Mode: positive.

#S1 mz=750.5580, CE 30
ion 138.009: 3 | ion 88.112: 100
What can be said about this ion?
Not annotated. RT = 1412 s

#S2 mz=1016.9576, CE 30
ion 732.694: 9 | ion 731.691: 60 "C48H91O4+" | ion 719.698: 7 | ion 718.675: 14 | ion 717.674: 100 "C47H89O4+" | ion 703.660: 45 "C46H87O4+" | ion 659.602: 5 | ion 617.551: 25 "C40H73O4+" | ion 603.533: 34 "C39H71O4+" | ion 590.522: 8 | ion 589.519: 52 "C38H69O4+" | ion 265.252: 12 "C18H33O+" | ion 149.133: 7 "C11H17+" | ion 135.117: 12 "C10H15+" | ion 123.116: 13 "C9H15+" | ion 121.101: 12 "C9H13+" | ion 111.116: 11 "C8H15+" | ion 109.101: 22 "C8H13+"
Identity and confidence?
Level 3: TG 62:2 | C65H122O6 | [M+NH4]+. Only the total of carbons and double bonds is known. RT = 1321 s

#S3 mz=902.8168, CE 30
ion 618.559: 6 | ion 617.550: 65 "C40H73O4+" | ion 605.547: 5 | ion 604.538: 9 | ion 603.534: 100 "C39H71O4+" | ion 590.526: 6 | ion 589.519: 65 "C38H69O4+" | ion 265.252: 11 "C18H33O+" | ion 247.242: 5 "C18H31+" | ion 149.132: 8 "C11H17+" | ion 135.117: 12 "C10H15+" | ion 123.117: 9 "C9H15+" | ion 121.101: 14 "C9H13+" | ion 111.117: 7 "C8H15+" | ion 109.101: 16 "C8H13+" | ion 107.085: 5 "C8H11+" | ion 97.101: 14 "C7H13+" | ion 95.085: 24 "C7H11+"
Best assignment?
triacylglycerol; TG 54:3; C57H104O6; [M+NH4]+. RT = 1356 s

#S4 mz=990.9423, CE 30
ion 731.699: 16 | ion 717.677: 34 | ion 705.675: 100 "C46H89O4+" | ion 703.662: 45 | ion 691.664: 42 | ion 689.646: 44 | ion 677.644: 60 "C44H85O4+" | ion 675.630: 15 | ion 661.611: 38 "C43H81O4+" | ion 647.602: 49 | ion 633.585: 71 | ion 619.571: 15 | ion 605.552: 39 | ion 577.520: 61 | ion 563.503: 15 "C36H67O4+" | ion 135.117: 18 "C10H15+" | ion 123.117: 18 "C9H15+" | ion 109.101: 34 "C8H13+"
Best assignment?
[M+NH4]+ of TG 60:1, C63H120O6 (rule-based lipid annotation). Sum composition; the individual chains are not resolved. RT = 1324 s

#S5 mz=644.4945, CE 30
ion 177.112: 34 "C8H17O4+" | ion 165.065: 14 | ion 155.060: 15 | ion 133.085: 100 "C6H13O3+" | ion 113.036: 15 | ion 108.895: 15 | ion 105.952: 14 | ion 89.060: 78 "C4H9O2+"
What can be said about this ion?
Ion C32H70NO11+, likely [M+NH4]+ of C32H66O11; structure open. Class: Organooxygen compounds. Confidence 0.95. RT = 1328 s.
Possible structures for C32H66O11 [M+NH4]+ (probability): CCCCCCCCCCCCOCCOCCOCCOCCOCCOCCOCCOCCOCCOCCO 0.45; CCCCCCCCCCCCC(O)COCCOCCOCCOCCOCCOCCOCCOCCOCCO 0.03; other 0.52

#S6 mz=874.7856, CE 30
ion 590.529: 12 | ion 589.518: 100 "C38H69O4+" | ion 575.507: 48 | ion 439.151: 9 | ion 121.102: 12 "C9H13+" | ion 97.101: 9 "C7H13+" | ion 95.085: 9 "C7H11+"
Annotation?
Best ion formula, uncertain: C55H104NO6+. RT = 1332 s

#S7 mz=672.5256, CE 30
ion 612.467: 23 "C31H66NO10+ (loss of C3H8O)" | ion 428.808: 24 | ion 342.007: 18 | ion 290.191: 20 | ion 177.112: 46 "C8H17O4+" | ion 133.085: 100 "C6H13O3+" | ion 107.049: 23 "C7H7O+" | ion 89.060: 99 "C4H9O2+" | ion 78.036: 25
What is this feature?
Composition C34H74NO11+; not identified further. Class: Organooxygen compounds. Confidence 0.99. RT = 1345 s

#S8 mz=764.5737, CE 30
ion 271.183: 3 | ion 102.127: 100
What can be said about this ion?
Unassigned. RT = 1415 s

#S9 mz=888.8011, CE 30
ion 603.535: 100 "C39H71O4+" | ion 589.521: 68 | ion 575.503: 39 "C37H67O4+" | ion 467.858: 9 | ion 135.117: 13 "C10H15+" | ion 121.101: 12 "C9H13+" | ion 95.086: 13 "C7H11+"
Identity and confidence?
triacylglycerol; TG 53:3; C56H102O6; [M+NH4]+. RT = 1361 s

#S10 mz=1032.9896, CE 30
ion 747.733: 59 | ion 733.706: 63 "C48H93O4+" | ion 731.690: 51 "C48H91O4+" | ion 719.701: 60 | ion 647.595: 42 "C42H79O4+" | ion 621.562: 39 | ion 605.551: 100 "C39H73O4+"
Best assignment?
Ion C66H130NO6+, likely [M+NH4]+ of C66H126O6; structure open. Confidence 0.94. RT = 1338 s

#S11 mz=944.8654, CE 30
ion 899.139: 63 | ion 851.153: 67 | ion 631.564: 100 "C41H75O4+" | ion 610.832: 64 | ion 373.796: 68 | ion 197.075: 78
Best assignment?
triacylglycerol; TG 57:3; C60H110O6; [M+NH4]+. RT = 1339 s

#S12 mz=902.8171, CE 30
ion 838.798: 14 "C56H104NO3+ (loss of CH2O2 + H2O)" | ion 759.661: 17 | ion 695.457: 15 | ion 664.639: 16 | ion 617.555: 75 | ion 603.534: 100 "C39H71O4+" | ion 589.522: 65 | ion 538.830: 15 | ion 429.276: 16 | ion 404.263: 15 | ion 265.253: 15 | ion 135.117: 18 "C10H15+" | ion 111.117: 17 "C8H15+" | ion 109.101: 28 "C8H13+" | ion 97.101: 17 "C7H13+" | ion 95.086: 26 "C7H11+"
Identity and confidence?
Level 3: TG 54:3 | C57H104O6 | [M+NH4]+. RT = 1333 s

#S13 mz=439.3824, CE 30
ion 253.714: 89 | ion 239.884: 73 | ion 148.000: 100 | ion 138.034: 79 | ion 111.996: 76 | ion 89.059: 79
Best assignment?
No annotation. RT = 1325 s

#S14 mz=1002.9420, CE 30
ion 718.678: 16 | ion 717.675: 100 "C47H89O4+" | ion 703.658: 28 "C46H87O4+" | ion 690.654: 12 | ion 689.643: 95 "C45H85O4+" | ion 631.566: 14 "C41H75O4+" | ion 617.551: 17 "C40H73O4+" | ion 604.532: 9 | ion 603.533: 53 "C39H71O4+" | ion 589.519: 27 "C38H69O4+" | ion 575.506: 18 | ion 325.277: 7 | ion 137.133: 8 "C10H17+" | ion 135.117: 16 "C10H15+" | ion 123.117: 17 "C9H15+" | ion 121.101: 13 "C9H13+" | ion 111.117: 9 "C8H15+" | ion 109.100: 25 "C8H13+"
What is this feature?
[M+NH4]+ of TG 61:2, C64H120O6 (rule-based lipid annotation). RT = 1321 s

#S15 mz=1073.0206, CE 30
ion 773.737: 84 "C51H97O4+" | ion 759.725: 78 | ion 645.588: 20 | ion 617.549: 100 "C40H73O4+" | ion 162.804: 18
What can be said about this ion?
Composition C69H134NO6+; not identified further. Class: Glycerolipids. Confidence 1.00. RT = 1341 s

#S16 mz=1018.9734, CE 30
ion 745.704: 30 "C49H93O4+" | ion 733.710: 63 | ion 731.690: 31 "C48H91O4+" | ion 720.683: 20 "C46H90NO4+" | ion 719.688: 100 "C47H91O4+" | ion 717.668: 79 | ion 705.676: 50 "C46H89O4+" | ion 703.649: 17 | ion 661.609: 75 | ion 647.593: 15 | ion 605.551: 97 | ion 591.533: 76 "C38H71O4+" | ion 432.983: 17 | ion 123.117: 28 "C9H15+" | ion 114.872: 14 | ion 113.107: 14 | ion 111.116: 22 "C8H15+" | ion 109.101: 58 "C8H13+"
Annotation?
Level 3: TG 62:1 | C65H124O6 | [M+NH4]+. RT = 1333 s

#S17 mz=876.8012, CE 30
ion 653.203: 25 | ion 617.549: 32 "C40H73O4+" | ion 591.533: 73 "C38H71O4+" | ion 589.518: 39 "C38H69O4+" | ion 578.223: 29 | ion 577.517: 100 "C37H69O4+" | ion 491.416: 25 | ion 397.046: 23 | ion 339.773: 24 | ion 300.789: 29 | ion 291.902: 33 | ion 95.086: 30 "C7H11+"
Best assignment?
Composition C55H106NO6+; not identified further. Class: Glycerolipids. Confidence 1.00. RT = 1349 s

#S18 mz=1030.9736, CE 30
ion 746.711: 9 | ion 745.708: 64 | ion 732.693: 8 | ion 731.691: 42 "C48H91O4+" | ion 718.679: 13 | ion 717.676: 100 "C47H89O4+" | ion 618.554: 7 | ion 617.551: 66 "C40H73O4+" | ion 603.535: 41 "C39H71O4+" | ion 575.501: 14 "C37H67O4+" | ion 265.254: 7 | ion 149.133: 9 "C11H17+" | ion 137.132: 6 "C10H17+" | ion 135.117: 15 "C10H15+" | ion 123.117: 12 "C9H15+" | ion 121.101: 16 "C9H13+" | ion 111.117: 11 "C8H15+" | ion 109.101: 24 "C8H13+"
Best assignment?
Ion C66H128NO6+, likely [M+NH4]+ of C66H124O6; structure open. Class: Glycerolipids. Confidence 0.98. RT = 1327 s

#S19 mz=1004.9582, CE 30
ion 745.702: 18 | ion 720.705: 14 | ion 719.694: 47 | ion 717.678: 58 | ion 706.672: 18 | ion 705.672: 100 "C46H89O4+" | ion 703.661: 21 | ion 691.656: 26 | ion 689.645: 20 | ion 661.615: 56 | ion 647.596: 65 "C42H79O4+" | ion 633.589: 16 | ion 619.561: 18 | ion 605.551: 38 "C39H73O4+" | ion 591.538: 30 | ion 577.516: 68 | ion 123.117: 29 "C9H15+" | ion 109.101: 42 "C8H13+"
Annotation?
triacylglycerol; TG 61:1; C64H122O6; [M+NH4]+. Only the total of carbons and double bonds is known. RT = 1327 s

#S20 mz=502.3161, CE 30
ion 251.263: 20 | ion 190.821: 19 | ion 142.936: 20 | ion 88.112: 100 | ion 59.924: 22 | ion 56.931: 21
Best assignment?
No annotation. RT = 1345 s

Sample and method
Sample origin: Caenorhabditis elegans
Acquired on: Thermo Orbitrap ID-X Tribrid
Genotype: wild type
Time: day 1 adult
Medium: NGM plates with OP50, 51 mM NaCl
Material: whole worms (day 1 adults)
Method: positive mode lipidomics, C18
Sample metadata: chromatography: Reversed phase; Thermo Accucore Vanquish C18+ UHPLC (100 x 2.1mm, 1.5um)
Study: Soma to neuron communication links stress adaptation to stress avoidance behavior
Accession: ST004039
